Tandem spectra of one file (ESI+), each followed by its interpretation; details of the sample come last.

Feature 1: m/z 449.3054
(95.0492 46) C6H7O+ | (95.0855 41) C7H11+
(107.0856 45) C8H11+ | (119.0855 44) C9H11+
(121.1012 40) | (145.1012 39)
(159.1168 43) | (185.1324 39) C14H17+
(403.2998 57) C29H39O+ | (449.3043 100) C30H41O3+ precursor
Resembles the [M+H-H2O]+ spectrum of enoxolone (CC1(C(=O)O)CCC2(C)CCC3(C)C(=CC(=O)C4C5(C)CCC(O)C(C)(C)C5CCC43C)C2C1, m/z 453.3363); the precursor differs by -H4. That gives C30H41O3+. Treat the relationship as a lead only. tR 4.8 min.

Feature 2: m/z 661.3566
(95.0856 19) C7H11+ | (135.0804 16) C9H11O+
(173.1325 28) | (175.1482 17) C13H19+
(307.2420 16) C23H31+ | (325.2520 15) C23H33O+
(371.2582 83) C24H35O3+ | (467.3158 100) C30H43O4+
(485.3273 15) C30H45O5+ | (661.3577 47) C36H53O11+ precursor
C36H53O11+ fits the precursor and fragments; [M+H]+ of C36H52O11. Structure not assigned. tR 4.8 min.

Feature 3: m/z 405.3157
(95.0855 35) C7H11+ | (107.0855 48) C8H11+
(119.0855 39) C9H11+ | (121.1012 40)
(133.1012 38) | (173.1325 40)
(187.1481 35) C14H19+ | (213.1637 37) C16H21+
(215.1795 46) C16H23+ | (405.3153 100) C29H41O+ precursor
Ion formula C29H41O+; adduct and structure open. tR 4.8 min.

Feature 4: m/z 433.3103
(119.0856 33) C9H11+ | (133.1012 38)
(145.1012 45) | (157.1012 43) C12H13+
(159.1169 33) | (171.1168 38) C13H15+
(173.1325 66) | (199.1481 100) C15H19+
(213.1638 36) C16H21+ | (433.3105 73) C30H41O2+ precursor
Ion formula C30H41O2+; adduct and structure open. tR 4.9 min.

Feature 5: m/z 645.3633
(85.0285 5) | (95.0855 5) C7H11+
(119.0858 6) C9H11+ | (175.1481 16) C13H19+
(187.1482 7) C14H19+ | (189.1636 14) C14H21+
(405.3159 5) C29H41O+ | (439.3205 8) C29H43O3+
(451.3205 12) C30H43O3+ | (469.3312 100) C30H45O4+
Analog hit: 3-O-Galloylarjungenin | CC1(C)CCC2(C(=O)O)CCC3(C)C(=CCC4C5(C)CC(O)C(OC(=O)c6cc(O)c(O)c(O)c6)C(C)(CO)C5CCC43C)C2C1O | [M+H]+ | delta -12.0000 | -C. That gives C36H52O10 ([M+H]+). The scaffold is a hypothesis. tR 4.9 min.

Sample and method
Source given for the study: environmental samples
MS platform: Q Exactive
Sample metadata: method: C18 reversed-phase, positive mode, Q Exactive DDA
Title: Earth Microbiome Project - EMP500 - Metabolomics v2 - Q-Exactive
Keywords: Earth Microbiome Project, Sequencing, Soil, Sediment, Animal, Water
